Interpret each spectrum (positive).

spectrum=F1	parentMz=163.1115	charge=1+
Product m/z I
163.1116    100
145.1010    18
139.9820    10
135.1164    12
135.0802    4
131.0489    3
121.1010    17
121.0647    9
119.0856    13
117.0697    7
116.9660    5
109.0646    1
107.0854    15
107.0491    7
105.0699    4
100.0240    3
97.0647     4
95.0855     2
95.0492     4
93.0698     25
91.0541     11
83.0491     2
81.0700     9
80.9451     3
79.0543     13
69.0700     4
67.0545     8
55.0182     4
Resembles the [M+H-2H2O]+ spectrum of Dihydrojasmonic Acid (CCCCCC1C(=O)CCC1CC(=O)O, m/z 177.1274); the precursor differs by -CH2. That gives C11H15O+. Treat the relationship as a lead only. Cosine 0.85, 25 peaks. It comes off at 3.5 min.
Peak formulas, by exact mass: 163.1116 = precursor | 145.1010 = C11H13+ loss of H2O | 135.1164 = C10H15+ loss of CO | 135.0802 = C9H11O+ loss of C2H4 | 121.1010 = C9H13+ loss of C2H2O | 121.0647 = C8H9O+ loss of C3H6 | 119.0856 = C9H11+ loss of C2H4O | 117.0697 = C9H9+ loss of C2H6O | 109.0646 = C7H9O+ loss of C4H6 | 107.0854 = C8H11+ loss of C3H4O | 107.0491 = C7H7O+ loss of C4H8 | 105.0699 = C8H9+ loss of C3H6O | 97.0647 = C6H9O+ loss of C5H6 | 95.0855 = C7H11+ loss of C4H4O | 95.0492 = C6H7O+ loss of C5H8 | 93.0698 = C7H9+ loss of C4H6O | 91.0541 = C7H7+ loss of C4H8O | 83.0491 = C5H7O+ loss of C6H8 | 81.0700 = C6H9+ loss of C5H6O | 79.0543 = C6H7+ loss of C5H8O | 69.0700 = C5H9+ loss of C6H6O | 67.0545 = C5H7+ loss of C6H8O | 55.0182 = C3H3O+

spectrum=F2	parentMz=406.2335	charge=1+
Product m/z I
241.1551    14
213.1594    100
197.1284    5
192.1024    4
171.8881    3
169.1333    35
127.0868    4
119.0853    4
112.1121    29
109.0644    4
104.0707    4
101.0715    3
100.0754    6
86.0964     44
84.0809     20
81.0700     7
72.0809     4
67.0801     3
Likely formula C21H31N3O5 ([M+H]+, ion C21H32N3O5+). It comes off at 3.5 min.
Peak formulas, by exact mass: 241.1551 = C12H21N2O3+ | 213.1594 = C11H21N2O2+ | 197.1284 = C10H17N2O2+ | 169.1333 = C9H17N2O+ | 112.1121 = C7H14N+ | 109.0644 = C7H9O+ | 104.0707 = C4H10NO2+ | 100.0754 = C5H10NO+ | 86.0964 = C5H12N+ | 84.0809 = C5H10N+ | 81.0700 = C6H9+ | 72.0809 = C4H10N+

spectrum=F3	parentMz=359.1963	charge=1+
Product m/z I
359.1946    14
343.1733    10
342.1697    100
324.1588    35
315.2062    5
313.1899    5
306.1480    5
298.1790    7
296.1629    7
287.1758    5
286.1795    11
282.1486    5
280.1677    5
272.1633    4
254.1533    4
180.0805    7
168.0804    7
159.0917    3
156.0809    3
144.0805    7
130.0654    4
Likely formula C20H26N2O4 ([M+H]+, ion C20H27N2O4+). It comes off at 3.5 min.
Peak formulas, by exact mass: 359.1946 = precursor | 342.1697 = C20H24NO4+ loss of NH3 | 324.1588 = C20H22NO3+ loss of H2O + NH3 | 315.2062 = C19H27N2O2+ loss of CO2 | 313.1899 = C19H25N2O2+ loss of CH2O2 | 306.1480 = C20H20NO2+ loss of 2 H2O + NH3 | 298.1790 = C19H24NO2+ loss of CH3NO2 | 287.1758 = C17H23N2O2+ loss of C3H4O2 | 286.1795 = C18H24NO2+ loss of C2H3NO2 | 282.1486 = C18H20NO2+ loss of C2H7NO2 | 272.1633 = C17H22NO2+ loss of C3H5NO2 | 180.0805 = C13H10N+ | 168.0804 = C12H10N+ | 144.0805 = C10H10N+
Ranked candidates for C20H26N2O4 [M+H]+: O=C(O)CCCCCCCC1NC(C(=O)O)Cc2c1[nH]c1ccccc21 (in silico) 0.17 | none of these 0.83

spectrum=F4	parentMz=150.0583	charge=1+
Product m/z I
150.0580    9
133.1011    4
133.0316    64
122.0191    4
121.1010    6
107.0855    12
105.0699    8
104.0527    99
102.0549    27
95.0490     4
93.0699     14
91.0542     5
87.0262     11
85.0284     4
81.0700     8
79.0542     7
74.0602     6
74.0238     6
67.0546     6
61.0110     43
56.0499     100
[M+H]+, C5H11NO2S, CSCCC(N)C(=O)O, Methionine [level 2]. Compound class: Organic acids and derivatives / Carboxylic acids and derivatives. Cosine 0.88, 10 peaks. It comes off at 3.6 min.
Peak formulas, by exact mass: 150.0580 = precursor | 133.0316 = C5H9O2S+ loss of NH3 | 104.0527 = C4H10NS+ loss of CH2O2 | 102.0549 = C4H8NO2+ loss of CH4S | 87.0262 = C4H7S+ loss of CH5NO2 | 85.0284 = C4H5O2+ loss of CH7NS | 74.0602 = C3H8NO+ loss of C2H4OS | 74.0238 = C2H4NO2+ loss of C3H8S | 61.0110 = C2H5S+ loss of C3H7NO2 | 56.0499 = C3H6N+ loss of C2H6O2S

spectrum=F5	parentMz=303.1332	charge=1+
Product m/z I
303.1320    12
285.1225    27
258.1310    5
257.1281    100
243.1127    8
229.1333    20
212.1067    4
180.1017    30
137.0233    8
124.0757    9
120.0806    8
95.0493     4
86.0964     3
Likely formula C16H18N2O4 ([M+H]+, ion C16H19N2O4+). It comes off at 3.6 min.
Peak formulas, by exact mass: 303.1320 = precursor | 285.1225 = C16H17N2O3+ loss of H2O | 257.1281 = C15H17N2O2+ loss of CH2O2 | 243.1127 = C14H15N2O2+ loss of C2H4O2 | 229.1333 = C14H17N2O+ loss of C2H2O3 | 180.1017 = C10H14NO2+ | 137.0233 = C7H5O3+ | 124.0757 = C7H10NO+ | 120.0806 = C8H10N+
Ranked candidates for C16H18N2O4 [M+H]+: C=CC1=C(C)C(=CC2=C(C)C(CCC(=O)O)C(=O)N2)NC1=O 0.17 | none of these 0.83

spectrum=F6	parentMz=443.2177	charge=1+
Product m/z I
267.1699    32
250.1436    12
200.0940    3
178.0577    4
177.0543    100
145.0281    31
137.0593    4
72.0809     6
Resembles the [M+H]+ spectrum of Diferuloyl putrescine (COc1cc(C=CC(=O)NCCCCNC(=O)C=Cc2ccc(O)c(OC)c2)ccc1O, m/z 441.2020); the precursor differs by +H2. That gives C24H30N2O6 ([M+H]+). Likely change: two more hydrogens (a reduced form). The scaffold is a hypothesis. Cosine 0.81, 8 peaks. It comes off at 3.6 min.
Peak formulas, by exact mass: 267.1699 = C14H23N2O3+ | 250.1436 = C14H20NO3+ | 177.0543 = C10H9O3+ | 145.0281 = C9H5O2+

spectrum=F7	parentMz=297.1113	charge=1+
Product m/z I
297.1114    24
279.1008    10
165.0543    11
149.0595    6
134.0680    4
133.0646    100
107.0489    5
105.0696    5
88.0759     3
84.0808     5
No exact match. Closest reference: Enterolactone, O=C1OCC(Cc2cccc(O)c2)C1Cc1cccc(O)c1 ([M+H-H2O]+ 281.1172), shifted by +15.9949 (+O). That gives C18H17O4+. Suggests an extra oxygen (hydroxylated or oxidized form). The scaffold is a hypothesis. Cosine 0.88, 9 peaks. It comes off at 3.6 min.
Peak formulas, by exact mass: 297.1114 = precursor | 279.1008 = C18H15O3+ loss of H2O | 165.0543 = C9H9O3+ | 149.0595 = C9H9O2+ | 133.0646 = C9H9O+ | 107.0489 = C7H7O+ | 105.0696 = C8H9+

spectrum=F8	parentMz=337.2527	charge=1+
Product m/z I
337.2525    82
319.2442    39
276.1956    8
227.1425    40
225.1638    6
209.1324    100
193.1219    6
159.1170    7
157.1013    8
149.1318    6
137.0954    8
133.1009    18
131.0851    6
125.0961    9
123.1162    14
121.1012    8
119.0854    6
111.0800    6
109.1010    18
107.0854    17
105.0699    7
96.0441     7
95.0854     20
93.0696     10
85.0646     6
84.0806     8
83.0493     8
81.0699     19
Composition C24H33O+; not identified further. It comes off at 3.6 min.
Peak formulas, by exact mass: 337.2525 = precursor | 227.1425 = C16H19O+ | 225.1638 = C17H21+ | 209.1324 = C16H17+ | 159.1170 = C12H15+ | 157.1013 = C12H13+ | 149.1318 = C11H17+ | 137.0954 = C9H13O+ | 133.1009 = C10H13+ | 131.0851 = C10H11+ | 125.0961 = C8H13O+ | 123.1162 = C9H15+ | 121.1012 = C9H13+ | 119.0854 = C9H11+ | 111.0800 = C7H11O+ | 109.1010 = C8H13+ | 107.0854 = C8H11+ | 105.0699 = C8H9+ | 95.0854 = C7H11+ | 93.0696 = C7H9+ | 85.0646 = C5H9O+ | 83.0493 = C5H7O+ | 81.0699 = C6H9+

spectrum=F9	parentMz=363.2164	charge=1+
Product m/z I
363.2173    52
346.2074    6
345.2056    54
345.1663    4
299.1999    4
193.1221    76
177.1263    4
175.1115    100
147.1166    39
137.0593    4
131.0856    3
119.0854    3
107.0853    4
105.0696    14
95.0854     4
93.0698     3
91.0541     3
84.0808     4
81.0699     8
Composition C21H31O5+; not identified further. It comes off at 3.7 min.
Peak formulas, by exact mass: 363.2173 = precursor | 345.2056 = C21H29O4+ loss of H2O | 193.1221 = C12H17O2+ | 177.1263 = C12H17O+ | 175.1115 = C12H15O+ | 147.1166 = C11H15+ | 107.0853 = C8H11+ | 105.0696 = C8H9+ | 95.0854 = C7H11+ | 81.0699 = C6H9+

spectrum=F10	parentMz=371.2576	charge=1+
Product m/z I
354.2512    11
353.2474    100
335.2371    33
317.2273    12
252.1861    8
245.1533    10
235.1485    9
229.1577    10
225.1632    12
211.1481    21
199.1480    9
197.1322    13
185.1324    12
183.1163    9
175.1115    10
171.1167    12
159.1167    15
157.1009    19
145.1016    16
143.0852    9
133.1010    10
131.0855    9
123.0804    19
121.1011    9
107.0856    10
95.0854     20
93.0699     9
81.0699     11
Composition C24H35O3+; not identified further. Class: Steroids and steroid derivatives. It comes off at 3.7 min.
Peak formulas, by exact mass: 353.2474 = C24H33O2+ loss of H2O | 335.2371 = C24H31O+ loss of 2 H2O | 317.2273 = C24H29+ loss of 3 H2O | 245.1533 = C16H21O2+ | 229.1577 = C16H21O+ | 225.1632 = C17H21+ | 211.1481 = C16H19+ | 199.1480 = C15H19+ | 197.1322 = C15H17+ | 185.1324 = C14H17+ | 183.1163 = C14H15+ | 175.1115 = C12H15O+ | 171.1167 = C13H15+ | 159.1167 = C12H15+ | 157.1009 = C12H13+ | 145.1016 = C11H13+ | 143.0852 = C11H11+ | 133.1010 = C10H13+ | 131.0855 = C10H11+ | 123.0804 = C8H11O+ | 121.1011 = C9H13+ | 107.0856 = C8H11+ | 95.0854 = C7H11+ | 93.0699 = C7H9+ | 81.0699 = C6H9+

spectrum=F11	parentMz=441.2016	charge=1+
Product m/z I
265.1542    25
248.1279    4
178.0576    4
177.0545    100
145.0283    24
Formula C24H28N2O6, ion [M+H]+. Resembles Diferuloyl putrescine (COc1cc(C=CC(=O)NCCCCNC(=O)C=Cc2ccc(O)c(OC)c2)ccc1O) but not peak for peak; possibly an isomer. Class: Benzenoids > Phenols. It comes off at 3.7 min.
Peak formulas, by exact mass: 265.1542 = C14H21N2O3+ | 248.1279 = C14H18NO3+ | 177.0545 = C10H9O3+ | 145.0283 = C9H5O2+

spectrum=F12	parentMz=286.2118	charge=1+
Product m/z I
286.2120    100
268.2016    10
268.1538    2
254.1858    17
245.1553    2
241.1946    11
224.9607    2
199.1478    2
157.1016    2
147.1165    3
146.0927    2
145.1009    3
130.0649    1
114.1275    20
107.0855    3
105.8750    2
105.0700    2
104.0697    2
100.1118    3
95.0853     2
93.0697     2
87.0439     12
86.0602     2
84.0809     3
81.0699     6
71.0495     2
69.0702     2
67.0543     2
Formula C14H27N3O3 ([M+H]+), rings plus double bonds: 3. No structure assigned. It comes off at 3.7 min.
Peak formulas, by exact mass: 286.2120 = precursor | 268.2016 = C14H26N3O2+ loss of H2O | 254.1858 = C13H24N3O2+ loss of CH4O | 157.1016 = C12H13+ | 147.1165 = C11H15+ | 146.0927 = C5H12N3O2+ | 145.1009 = C11H13+ | 130.0649 = C9H8N+ | 114.1275 = C7H16N+ | 107.0855 = C8H11+ | 105.0700 = C8H9+ | 104.0697 = C4H10NO2+ | 100.1118 = C6H14N+ | 95.0853 = C7H11+ | 93.0697 = C7H9+ | 87.0439 = C4H7O2+ | 86.0602 = C4H8NO+ | 84.0809 = C5H10N+ | 81.0699 = C6H9+ | 71.0495 = C4H7O+ | 69.0702 = C5H9+ | 67.0543 = C5H7+

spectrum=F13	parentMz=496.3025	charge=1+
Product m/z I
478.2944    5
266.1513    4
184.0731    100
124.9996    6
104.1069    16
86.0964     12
Lipid PC 15:0 (C23H46NO8P, [M+H]+); chains and positions are not fixed. It comes off at 3.7 min.
Peak formulas, by exact mass: 478.2944 = C23H45NO7P+ loss of H2O | 184.0731 = C5H15NO4P+ | 124.9996 = C2H6O4P+ | 104.1069 = C5H14NO+ | 86.0964 = C5H12N+

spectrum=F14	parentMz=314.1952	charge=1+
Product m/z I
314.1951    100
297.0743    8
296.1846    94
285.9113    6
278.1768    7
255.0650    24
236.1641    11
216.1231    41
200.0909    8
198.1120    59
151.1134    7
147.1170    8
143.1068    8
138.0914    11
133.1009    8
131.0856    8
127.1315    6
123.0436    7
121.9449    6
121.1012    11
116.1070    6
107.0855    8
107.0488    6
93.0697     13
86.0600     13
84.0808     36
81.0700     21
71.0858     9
Likely formula C16H27NO5 ([M+H]+, ion C16H28NO5+). It comes off at 3.7 min.
Peak formulas, by exact mass: 314.1951 = precursor | 296.1846 = C16H26NO4+ loss of H2O | 236.1641 = C14H22NO2+ loss of C2H6O3 | 216.1231 = C10H18NO4+ loss of C6H10O | 200.0909 = C9H14NO4+ | 198.1120 = C10H16NO3+ | 147.1170 = C11H15+ | 143.1068 = C8H15O2+ | 138.0914 = C8H12NO+ | 133.1009 = C10H13+ | 131.0856 = C10H11+ | 123.0436 = C7H7O2+ | 121.1012 = C9H13+ | 116.1070 = C6H14NO+ | 107.0855 = C8H11+ | 107.0488 = C7H7O+ | 93.0697 = C7H9+ | 86.0600 = C4H8NO+ | 84.0808 = C5H10N+ | 81.0700 = C6H9+ | 71.0858 = C5H11+

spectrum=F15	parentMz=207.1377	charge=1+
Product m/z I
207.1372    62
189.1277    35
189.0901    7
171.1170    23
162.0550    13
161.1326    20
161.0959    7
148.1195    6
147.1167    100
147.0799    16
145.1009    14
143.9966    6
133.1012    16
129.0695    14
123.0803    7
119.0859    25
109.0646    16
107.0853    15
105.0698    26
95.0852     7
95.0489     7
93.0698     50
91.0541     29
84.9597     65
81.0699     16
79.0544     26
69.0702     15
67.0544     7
Composition C13H19O2+; not identified further. It comes off at 3.8 min.
Peak formulas, by exact mass: 207.1372 = precursor | 189.1277 = C13H17O+ loss of H2O | 171.1170 = C13H15+ loss of 2 H2O | 161.1326 = C12H17+ loss of CH2O2 | 161.0959 = C11H13O+ loss of C2H6O | 147.1167 = C11H15+ loss of C2H4O2 | 147.0799 = C10H11O+ loss of C3H8O | 145.1009 = C11H13+ loss of C2H6O2 | 133.1012 = C10H13+ loss of C3H6O2 | 129.0695 = C10H9+ loss of C3H10O2 | 123.0803 = C8H11O+ loss of C5H8O | 119.0859 = C9H11+ loss of C4H8O2 | 109.0646 = C7H9O+ loss of C6H10O | 107.0853 = C8H11+ | 105.0698 = C8H9+ | 95.0852 = C7H11+ | 95.0489 = C6H7O+ | 93.0698 = C7H9+ | 91.0541 = C7H7+ | 81.0699 = C6H9+ | 79.0544 = C6H7+ | 69.0702 = C5H9+ | 67.0544 = C5H7+

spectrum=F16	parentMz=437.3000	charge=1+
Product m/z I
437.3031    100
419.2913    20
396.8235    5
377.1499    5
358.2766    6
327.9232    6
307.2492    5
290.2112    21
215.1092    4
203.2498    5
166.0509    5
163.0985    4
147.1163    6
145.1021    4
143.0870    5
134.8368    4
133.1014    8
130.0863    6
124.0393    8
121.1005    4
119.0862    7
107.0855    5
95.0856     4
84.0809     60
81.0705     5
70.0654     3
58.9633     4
Tentative composition C24H41N2O5+. It comes off at 3.8 min.
Peak formulas, by exact mass: 437.3031 = precursor | 419.2913 = C24H39N2O4+ loss of H2O | 290.2112 = C18H28NO2+ | 147.1163 = C11H15+ | 133.1014 = C10H13+ | 130.0863 = C6H12NO2+ | 124.0393 = C6H6NO2+ | 121.1005 = C9H13+ | 119.0862 = C9H11+ | 107.0855 = C8H11+ | 95.0856 = C7H11+ | 84.0809 = C5H10N+ | 81.0705 = C6H9+ | 70.0654 = C4H8N+

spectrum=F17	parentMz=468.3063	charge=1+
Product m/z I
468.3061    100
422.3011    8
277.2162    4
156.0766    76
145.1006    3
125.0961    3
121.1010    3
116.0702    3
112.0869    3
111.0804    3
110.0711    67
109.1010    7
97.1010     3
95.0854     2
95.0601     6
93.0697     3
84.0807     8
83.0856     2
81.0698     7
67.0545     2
Likely formula C24H41N3O6 ([M+H]+, ion C24H42N3O6+). Class: Carboxylic acids and derivatives. It comes off at 3.8 min.
Peak formulas, by exact mass: 468.3061 = precursor | 422.3011 = C23H40N3O4+ loss of CH2O2 | 277.2162 = C18H29O2+ | 156.0766 = C6H10N3O2+ | 121.1010 = C9H13+ | 116.0702 = C5H10NO2+ | 111.0804 = C7H11O+ | 110.0711 = C5H8N3+ | 109.1010 = C8H13+ | 97.1010 = C7H13+ | 95.0601 = C5H7N2+ | 84.0807 = C5H10N+ | 81.0698 = C6H9+

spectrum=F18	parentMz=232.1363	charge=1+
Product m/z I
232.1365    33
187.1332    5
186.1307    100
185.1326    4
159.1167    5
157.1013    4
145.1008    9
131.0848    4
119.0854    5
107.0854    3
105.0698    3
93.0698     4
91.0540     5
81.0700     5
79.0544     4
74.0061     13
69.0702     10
Likely formula C11H21NO2S ([M+H]+, ion C11H22NO2S+). It comes off at 3.8 min.
Peak formulas, by exact mass: 232.1365 = precursor | 186.1307 = C10H20NS+ loss of CH2O2 | 145.1008 = C11H13+ loss of H9NO2S | 119.0854 = C9H11+ | 91.0540 = C7H7+ | 81.0700 = C6H9+ | 74.0061 = C2H4NS+ | 69.0702 = C5H9+
Ranked candidates for C11H21NO2S [M+H]+: 2-heptyl-1,3-thiazolidine-4-carboxylic acid, CCCCCCCC1NC(C(=O)O)CS1 0.35 | 2-hexyl-1,3-thiazinane-4-carboxylic acid, CCCCCCC1NC(C(=O)O)CCS1 0.03 | none of these 0.62

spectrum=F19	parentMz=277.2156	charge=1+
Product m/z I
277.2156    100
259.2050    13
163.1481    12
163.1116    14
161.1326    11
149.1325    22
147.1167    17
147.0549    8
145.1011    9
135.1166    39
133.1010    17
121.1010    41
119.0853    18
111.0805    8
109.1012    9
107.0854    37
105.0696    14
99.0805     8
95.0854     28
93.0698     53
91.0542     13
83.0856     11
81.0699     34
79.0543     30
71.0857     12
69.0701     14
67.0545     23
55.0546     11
Composition C18H29O2+; not identified further. It comes off at 3.8 min.
Peak formulas, by exact mass: 277.2156 = precursor | 259.2050 = C18H27O+ loss of H2O | 163.1481 = C12H19+ | 163.1116 = C11H15O+ | 161.1326 = C12H17+ | 149.1325 = C11H17+ | 147.1167 = C11H15+ | 145.1011 = C11H13+ | 135.1166 = C10H15+ | 133.1010 = C10H13+ | 121.1010 = C9H13+ | 119.0853 = C9H11+ | 111.0805 = C7H11O+ | 109.1012 = C8H13+ | 107.0854 = C8H11+ | 105.0696 = C8H9+ | 99.0805 = C6H11O+ | 95.0854 = C7H11+ | 93.0698 = C7H9+ | 91.0542 = C7H7+ | 83.0856 = C6H11+ | 81.0699 = C6H9+ | 79.0543 = C6H7+ | 71.0857 = C5H11+ | 69.0701 = C5H9+ | 67.0545 = C5H7+ | 55.0546 = C4H7+

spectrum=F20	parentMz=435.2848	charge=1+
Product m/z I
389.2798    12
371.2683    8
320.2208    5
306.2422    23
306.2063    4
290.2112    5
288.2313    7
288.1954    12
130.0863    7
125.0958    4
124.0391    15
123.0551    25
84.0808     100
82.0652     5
Composition C24H39N2O5+; not identified further. It comes off at 3.8 min.
Peak formulas, by exact mass: 389.2798 = C23H37N2O3+ loss of CH2O2 | 371.2683 = C23H35N2O2+ loss of CH2O2 + H2O | 320.2208 = C19H30NO3+ | 306.2422 = C19H32NO2+ | 306.2063 = C18H28NO3+ | 290.2112 = C18H28NO2+ | 288.2313 = C19H30NO+ | 288.1954 = C18H26NO2+ | 130.0863 = C6H12NO2+ | 125.0958 = C8H13O+ | 124.0391 = C6H6NO2+ | 123.0551 = C6H7N2O+ | 84.0808 = C5H10N+ | 82.0652 = C5H8N+

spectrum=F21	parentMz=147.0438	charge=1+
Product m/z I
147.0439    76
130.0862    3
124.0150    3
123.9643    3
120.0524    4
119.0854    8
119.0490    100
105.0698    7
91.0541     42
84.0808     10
Composition C9H7O2+; not identified further. It comes off at 3.9 min.
Peak formulas, by exact mass: 147.0439 = precursor | 119.0490 = C8H7O+ loss of CO | 91.0541 = C7H7+ loss of C2O2

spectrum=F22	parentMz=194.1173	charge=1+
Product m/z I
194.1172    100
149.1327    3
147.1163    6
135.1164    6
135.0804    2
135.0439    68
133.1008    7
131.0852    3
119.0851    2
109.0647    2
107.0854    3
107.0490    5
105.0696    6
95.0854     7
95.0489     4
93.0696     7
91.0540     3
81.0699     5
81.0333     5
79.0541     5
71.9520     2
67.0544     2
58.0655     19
Composition C11H16NO2+; not identified further. It comes off at 3.9 min.
Peak formulas, by exact mass: 194.1172 = precursor | 135.1164 = C10H15+ loss of CHNO2 | 135.0439 = C8H7O2+ loss of C3H9N | 133.1008 = C10H13+ loss of CH3NO2 | 107.0490 = C7H7O+ loss of C4H9NO | 105.0696 = C8H9+ loss of C3H7NO2 | 95.0854 = C7H11+ loss of C4H5NO2 | 95.0489 = C6H7O+ loss of C5H9NO | 93.0696 = C7H9+ | 81.0699 = C6H9+ | 81.0333 = C5H5O+ | 79.0541 = C6H7+ | 58.0655 = C3H8N+
Ranked candidates for C11H16NO2 [M]+: (4-carboxyphenyl)methyl-trimethylazanium, C[N+](C)(C)Cc1ccc(C(=O)O)cc1 0.30 | none of these 0.70

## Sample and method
Species: Mus musculus
Instrument: Q Exactive
This injection: time: pre sleep deprivation; method: C18 reverse phase, positive mode, Q Exactive; extract: methanol-water (1:1); treatment: BBS (control); material: stool; latitude and longitude as deposited: 42.06 N, 87.67 W; sleep: ad libitum; strain: C57BL/6N
Data set: ONR Primary - Stool
Accession: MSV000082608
